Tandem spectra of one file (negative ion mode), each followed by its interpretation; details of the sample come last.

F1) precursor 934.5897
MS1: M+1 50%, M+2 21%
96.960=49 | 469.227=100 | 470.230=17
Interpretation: No confident match or formula. Eluted at 11.6 min. Energy setting: 30.

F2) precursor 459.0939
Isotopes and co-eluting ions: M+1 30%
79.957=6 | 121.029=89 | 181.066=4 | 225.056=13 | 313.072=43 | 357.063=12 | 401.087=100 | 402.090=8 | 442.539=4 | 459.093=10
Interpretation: C22H19O11-; most likely C22H20O11 as [M-H]-. No structure assigned. Estimated probability 0.91. Eluted at 11.6 min. Energy setting: 30.
Assigned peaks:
- 121.029 C7H5O2-
- 181.066 C13H9O-
- 225.056 C14H9O3-
- 313.072 C17H13O6-
- 401.087 C20H17O9- (C2H2O2 lost)
- 459.093 C22H19O11- precursor

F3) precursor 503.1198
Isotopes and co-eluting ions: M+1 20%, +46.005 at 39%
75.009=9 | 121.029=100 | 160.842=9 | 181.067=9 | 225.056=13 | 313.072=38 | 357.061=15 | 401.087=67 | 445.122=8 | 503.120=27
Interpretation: Ion formula C24H23O12-; adduct and structure open. Estimated probability 0.97. Eluted at 11.6 min. Energy setting: 30.
Assigned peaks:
- 75.009 C2H3O3-
- 121.029 C7H5O2-
- 181.067 C13H9O-
- 225.056 C14H9O3-
- 313.072 C17H13O6-
- 357.061 C18H13O8-
- 401.087 C20H17O9-
- 503.120 C24H23O12- precursor

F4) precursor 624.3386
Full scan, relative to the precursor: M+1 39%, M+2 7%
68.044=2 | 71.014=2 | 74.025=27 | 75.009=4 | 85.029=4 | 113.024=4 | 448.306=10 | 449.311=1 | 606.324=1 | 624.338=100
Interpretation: C32H50NO11-; most likely C32H51NO11 as [M-H]-. No structure assigned. Class: Steroids and steroid derivatives. Estimated probability 0.98. Eluted at 11.7 min. Energy setting: 30.
Assigned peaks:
- 71.014 C3H3O2-
- 74.025 C2H4NO2-
- 75.009 C2H3O3-
- 85.029 C4H5O2-
- 113.024 C5H5O3-
- 448.306 C26H42NO5-
- 624.338 C32H50NO11- precursor
Ranked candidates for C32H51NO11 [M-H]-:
- Glycochenodeoxycholic acid 3-glucuronide, CC(CCC(=O)NCC(=O)O)C1CCC2C3C(O)CC4CC(OC5OC(C(=O)O)C(O)C(O)C5O)CCC4(C)C3CCC12C: 0.18
- CC(CCC(=O)NCC(=O)O)C1CCC2C3CCC4CC(OC5OC(C(=O)O)C(O)C(O)C5O)CCC4(C)C3CC(O)C12C (in silico): 0.04
- none of these: 0.78

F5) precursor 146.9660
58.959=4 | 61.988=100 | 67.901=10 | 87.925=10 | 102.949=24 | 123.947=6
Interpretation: No confident match or formula. Eluted at 11.7 min. Energy setting: 30.

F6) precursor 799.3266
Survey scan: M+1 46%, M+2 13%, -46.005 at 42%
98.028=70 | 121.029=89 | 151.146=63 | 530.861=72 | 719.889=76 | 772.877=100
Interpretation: Unknown. Eluted at 11.7 min. Energy setting: 30.

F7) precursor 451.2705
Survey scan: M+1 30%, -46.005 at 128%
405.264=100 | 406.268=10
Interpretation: Ion formula C25H39O7-; adduct and structure open. Class: Steroids and steroid derivatives. Estimated probability 1.00. Eluted at 11.8 min. Energy setting: 30.
Assigned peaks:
- 405.264 C24H37O5- (CH2O2 lost)

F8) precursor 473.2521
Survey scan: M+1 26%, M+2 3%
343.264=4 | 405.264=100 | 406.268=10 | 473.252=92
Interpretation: Ion formula C25H38NaO7-; adduct and structure open. This ion alone may not settle the call. Estimated probability 0.98. Eluted at 11.8 min. Energy setting: 30.
Assigned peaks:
- 405.264 C24H37O5- (CHNaO2 lost)
- 473.252 C25H38NaO7- precursor

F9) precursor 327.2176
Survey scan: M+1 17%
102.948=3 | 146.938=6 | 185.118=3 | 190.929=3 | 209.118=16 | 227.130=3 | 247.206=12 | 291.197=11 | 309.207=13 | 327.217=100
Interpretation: C18H31O5-; most likely C18H32O5 as [M-H]-. No structure assigned. Estimated probability 0.98. Eluted at 11.9 min. Energy setting: 30.
Assigned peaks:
- 185.118 C10H17O3-
- 209.118 C12H17O3-
- 247.206 C17H27O- (CH4O4 lost)
- 291.197 C18H27O3- (2 H2O lost)
- 309.207 C18H29O4- (H2O lost)
- 327.217 C18H31O5- precursor
Ranked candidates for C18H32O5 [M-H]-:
- CCCCCC(O)C1C=CC(CCCCCCCC(=O)O)OO1: 0.08
- none of these: 0.92

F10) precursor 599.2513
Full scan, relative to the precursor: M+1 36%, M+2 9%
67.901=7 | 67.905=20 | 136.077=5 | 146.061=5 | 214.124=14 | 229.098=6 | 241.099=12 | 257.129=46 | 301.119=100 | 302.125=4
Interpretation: Unknown. Eluted at 11.9 min. Energy setting: 30.

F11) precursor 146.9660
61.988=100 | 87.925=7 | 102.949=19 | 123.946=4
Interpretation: Unknown. Eluted at 12.0 min. Energy setting: 30.

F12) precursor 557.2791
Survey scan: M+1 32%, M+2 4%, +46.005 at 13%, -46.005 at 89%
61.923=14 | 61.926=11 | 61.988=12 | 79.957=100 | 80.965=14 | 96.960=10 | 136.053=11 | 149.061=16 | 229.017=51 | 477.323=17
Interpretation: Unknown. Eluted at 12.1 min. Energy setting: 30.

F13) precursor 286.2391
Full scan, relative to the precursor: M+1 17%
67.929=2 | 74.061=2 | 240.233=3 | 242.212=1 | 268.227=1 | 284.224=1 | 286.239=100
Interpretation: Ion formula C16H32NO3-; adduct and structure open. Estimated probability 1.00. Eluted at 12.1 min. Energy setting: 30.
Assigned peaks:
- 74.061 C3H8NO-
- 240.233 C15H30NO- (CH2O2 lost)
- 242.212 C14H28NO2- (C2H4O lost)
- 268.227 C16H30NO2- (H2O lost)
- 286.239 C16H32NO3- precursor

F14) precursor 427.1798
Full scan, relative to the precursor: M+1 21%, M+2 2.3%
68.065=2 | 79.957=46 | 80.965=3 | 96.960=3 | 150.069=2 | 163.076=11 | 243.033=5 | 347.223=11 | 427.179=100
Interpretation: C21H31O7S-; most likely C21H32O7S as [M-H]-. No structure assigned. Estimated probability 0.98. Eluted at 12.1 min. Energy setting: 30.
Assigned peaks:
- 80.965 HO3S-
- 96.960 HO4S-
- 163.076 C10H11O2-
- 243.033 C10H11O5S-
- 347.223 C21H31O4- (SO3 lost)
- 427.179 C21H31O7S- precursor
Ranked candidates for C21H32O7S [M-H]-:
- Cc1c(C)c2c(c(C)c1OS(=O)(=O)O)CCC(C)(CCCC(C)CCC(=O)O)O2 (in silico): 0.19
- none of these: 0.81

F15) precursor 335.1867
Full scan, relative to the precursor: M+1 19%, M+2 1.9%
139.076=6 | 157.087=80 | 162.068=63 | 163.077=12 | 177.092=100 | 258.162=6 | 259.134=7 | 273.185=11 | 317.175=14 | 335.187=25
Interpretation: Ion formula C19H27O5-; adduct and structure open. Estimated probability 1.00. Eluted at 12.2 min. Energy setting: 30.
Assigned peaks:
- 139.076 C8H11O2-
- 157.087 C8H13O3-
- 162.068 C10H10O2-•
- 163.077 C10H11O2-
- 177.092 C11H13O2-
- 259.134 C16H19O3- (C3H8O2 lost)
- 273.185 C18H25O2- (CH2O3 lost)
- 317.175 C19H25O4- (H2O lost)
- 335.187 C19H27O5- precursor

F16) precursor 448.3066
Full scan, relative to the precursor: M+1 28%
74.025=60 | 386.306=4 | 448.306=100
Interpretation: [M-H]- of C26H43NO5: Glycoursodeoxycholic acid, CC(CCC(=O)NCC(=O)O)C1CCC2C3C(O)CC4CC(O)CCC4(C)C3CCC12C, or an isomer much like it. Estimated probability 0.94. Eluted at 12.3 min. Energy setting: 30.
Assigned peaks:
- 74.025 C2H4NO2-
- 386.306 C25H40NO2- (CH2O3 lost)
- 448.306 C26H42NO5- precursor
Ranked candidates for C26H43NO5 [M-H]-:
- glycodeoxycholic acid, CC(CCC(=O)NCC(=O)O)C1CCC2C3CCC4CC(O)CCC4(C)C3CC(O)C12C: 0.30
- Glycoursodeoxycholic acid, CC(CCC(=O)NCC(=O)O)C1CCC2C3C(O)CC4CC(O)CCC4(C)C3CCC12C: 0.20
- Glycohyodeoxycholic acid, CC(CCC(=O)NCC(=O)O)C1CCC2C3CC(O)C4CC(O)CCC4(C)C3CCC12C: 0.17
- none of these: 0.33

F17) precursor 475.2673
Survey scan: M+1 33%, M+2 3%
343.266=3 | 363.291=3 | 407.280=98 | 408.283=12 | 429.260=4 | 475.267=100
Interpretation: Ion formula C25H40NaO7-; adduct and structure open. This ion alone may not settle the call. Estimated probability 0.97. Eluted at 12.3 min. Energy setting: 30.
Assigned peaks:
- 407.280 C24H39O5- (CHNaO2 lost)
- 475.267 C25H40NaO7- precursor

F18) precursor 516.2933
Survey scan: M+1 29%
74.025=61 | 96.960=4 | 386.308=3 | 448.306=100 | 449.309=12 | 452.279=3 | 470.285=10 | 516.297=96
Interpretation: No confident match or formula. Eluted at 12.3 min. Energy setting: 30.

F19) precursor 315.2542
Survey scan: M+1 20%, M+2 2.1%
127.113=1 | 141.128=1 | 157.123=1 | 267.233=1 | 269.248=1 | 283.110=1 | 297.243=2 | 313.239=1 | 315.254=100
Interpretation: Ion formula C18H35O4-; adduct and structure open. Estimated probability 1.00. Eluted at 12.3 min. Energy setting: 30.
Assigned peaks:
- 127.113 C8H15O-
- 141.128 C9H17O-
- 157.123 C9H17O2-
- 267.233 C17H31O2- (CH4O2 lost)
- 269.248 C17H33O2- (CH2O2 lost)
- 297.243 C18H33O3- (H2O lost)
- 315.254 C18H35O4- precursor

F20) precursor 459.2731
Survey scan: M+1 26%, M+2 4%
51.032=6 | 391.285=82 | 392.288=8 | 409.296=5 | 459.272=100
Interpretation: Ion formula C25H40NaO6-; adduct and structure open. This ion alone may not settle the call. Estimated probability 0.98. Eluted at 12.3 min. Energy setting: 30.
Assigned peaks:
- 391.285 C24H39O4- (CHNaO2 lost)
- 459.272 C25H40NaO6- precursor

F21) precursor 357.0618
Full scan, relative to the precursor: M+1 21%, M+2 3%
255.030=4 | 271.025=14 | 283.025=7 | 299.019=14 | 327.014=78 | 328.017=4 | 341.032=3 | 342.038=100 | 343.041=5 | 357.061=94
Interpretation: C18H13O8-; most likely C18H14O8 as [M-H]-. No structure assigned. Estimated probability 0.99. Eluted at 12.3 min. Energy setting: 30.
Assigned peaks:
- 342.038 C17H10O8-•
- 357.061 C18H13O8- precursor
Ranked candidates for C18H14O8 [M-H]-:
- Dichotomitin, COc1cc(-c2coc3cc4c(c(O)c3c2=O)OCO4)cc(O)c1OC: 0.12
- none of these: 0.88

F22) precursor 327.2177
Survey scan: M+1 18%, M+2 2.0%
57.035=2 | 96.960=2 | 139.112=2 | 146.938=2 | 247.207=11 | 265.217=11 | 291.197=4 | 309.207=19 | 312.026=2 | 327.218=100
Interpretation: C18H31O5-; most likely C18H32O5 as [M-H]-. No structure assigned. Estimated probability 0.96. Eluted at 12.4 min. Energy setting: 30.
Assigned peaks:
- 57.035 C3H5O-
- 139.112 C9H15O-
- 247.207 C17H27O- (CH4O4 lost)
- 265.217 C17H29O2- (CH2O3 lost)
- 291.197 C18H27O3- (2 H2O lost)
- 309.207 C18H29O4- (H2O lost)
- 327.218 C18H31O5- precursor

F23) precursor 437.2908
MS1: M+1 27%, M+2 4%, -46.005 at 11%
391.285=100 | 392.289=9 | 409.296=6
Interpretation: Ion formula C25H41O6-; adduct and structure open. Class: Steroids and steroid derivatives. Estimated probability 1.00. Eluted at 12.4 min. Energy setting: 30.
Assigned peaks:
- 391.285 C24H39O4- (CH2O2 lost)
- 409.296 C24H41O5- (CO lost)

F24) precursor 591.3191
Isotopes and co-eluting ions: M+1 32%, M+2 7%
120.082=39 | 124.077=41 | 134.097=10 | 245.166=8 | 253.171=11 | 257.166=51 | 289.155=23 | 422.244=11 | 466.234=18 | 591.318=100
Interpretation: C33H43N4O6-; most likely C33H44N4O6 as [M-H]-. No structure assigned. Estimated probability 0.98. Eluted at 12.4 min. Energy setting: 30.
Assigned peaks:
- 120.082 C8H10N-
- 124.077 C7H10NO-
- 134.097 C9H12N-
- 245.166 C15H21N2O-
- 253.171 C17H21N2-
- 257.166 C16H21N2O-
- 289.155 C16H21N2O3-
- 422.244 C25H32N3O3-
- 466.234 C26H32N3O5-
- 591.318 C33H43N4O6- precursor
Ranked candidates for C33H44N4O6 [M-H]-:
- Urobilinogen, CCC1=C(C)C(Cc2[nH]c(Cc3[nH]c(CC4NC(=O)C(C)=C4CC)c(C)c3CCC(=O)O)c(CCC(=O)O)c2C)NC1=O: 0.43
- CCC1=C(C)C(Cc2[nH]c(Cc3[nH]c(CC4NC(=O)C(CC)=C4C)c(C)c3CCC(=O)O)c(CCC(=O)O)c2C)NC1=O: 0.06
- none of these: 0.51

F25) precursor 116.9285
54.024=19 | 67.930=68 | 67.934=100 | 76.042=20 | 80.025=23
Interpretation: Unassigned. Eluted at 12.4 min. Energy setting: 30.

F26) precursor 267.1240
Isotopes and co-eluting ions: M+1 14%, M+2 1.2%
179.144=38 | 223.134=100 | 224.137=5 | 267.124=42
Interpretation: C14H19O5-; most likely C14H20O5 as [M-H]-. No structure assigned. Estimated probability 0.99. Eluted at 12.4 min. Energy setting: 30.
Assigned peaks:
- 179.144 C12H19O- (C2O4 lost)
- 223.134 C13H19O3- (CO2 lost)
- 267.124 C14H19O5- precursor
Ranked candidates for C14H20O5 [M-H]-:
- CCCCCc1oc(CCC(=O)O)c(C(=O)O)c1C: 0.45
- 2-(2-carboxyethyl)-4,5-dipropylfuran-3-carboxylic acid, CCCc1oc(CCC(=O)O)c(C(=O)O)c1CCC: 0.04
- none of these: 0.51

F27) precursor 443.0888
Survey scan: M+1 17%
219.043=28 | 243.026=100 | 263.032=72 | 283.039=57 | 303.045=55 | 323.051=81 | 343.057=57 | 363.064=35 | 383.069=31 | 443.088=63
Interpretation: Not annotated. Eluted at 12.4 min. Energy setting: 30.

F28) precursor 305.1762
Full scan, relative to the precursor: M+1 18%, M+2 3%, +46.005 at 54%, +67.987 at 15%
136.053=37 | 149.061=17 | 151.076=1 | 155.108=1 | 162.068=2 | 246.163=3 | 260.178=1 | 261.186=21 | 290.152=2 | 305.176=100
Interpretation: Ion formula C18H25O4-; adduct and structure open. Estimated probability 1.00. Eluted at 12.5 min. Energy setting: 30.
Assigned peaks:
- 136.053 C8H8O2-•
- 149.061 C9H9O2-
- 151.076 C9H11O2-
- 261.186 C17H25O2- (CO2 lost)
- 305.176 C18H25O4- precursor

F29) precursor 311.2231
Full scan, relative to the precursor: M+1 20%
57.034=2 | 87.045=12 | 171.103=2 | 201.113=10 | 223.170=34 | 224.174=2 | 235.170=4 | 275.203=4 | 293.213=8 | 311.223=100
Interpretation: Ion formula C18H31O4-; adduct and structure open. Estimated probability 1.00. Eluted at 12.5 min. Energy setting: 30.
Assigned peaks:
- 57.034 C3H5O-
- 87.045 C4H7O2-
- 171.103 C9H15O3-
- 201.113 C10H17O4-
- 223.170 C14H23O2- (C4H8O2 lost)
- 235.170 C15H23O2- (C3H8O2 lost)
- 293.213 C18H29O3- (H2O lost)
- 311.223 C18H31O4- precursor

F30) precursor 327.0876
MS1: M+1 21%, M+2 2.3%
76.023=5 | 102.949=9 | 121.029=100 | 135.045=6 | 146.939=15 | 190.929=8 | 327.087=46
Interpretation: Ion formula C18H15O6-; adduct and structure open. Estimated probability 0.98. Eluted at 12.5 min. Energy setting: 30.
Assigned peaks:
- 121.029 C7H5O2-
- 135.045 C8H7O2-
- 327.087 C18H15O6- precursor
Ranked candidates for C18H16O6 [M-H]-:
- 4-[[3-(4-formylphenoxy)-1,4-dioxan-2-yl]oxy]benzaldehyde, O=Cc1ccc(OC2OCCOC2Oc2ccc(C=O)cc2)cc1: 0.07
- COC(=O)c1ccc(COC(=O)c2ccc(C(=O)OC)cc2)cc1: 0.05
- (5-benzoyloxy-1,4-dioxan-2-yl) benzoate, O=C(OC1COC(OC(=O)c2ccccc2)CO1)c1ccccc1: 0.04
- [(3R,4R,5R)-4-benzoyloxy-5-hydroxyoxolan-3-yl] benzoate, O=C(OC1COC(O)C1OC(=O)c1ccccc1)c1ccccc1: 0.04
- none of these: 0.80

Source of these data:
Mass spectrometer: Thermo Scientific Q Exactive Plus
MassIVE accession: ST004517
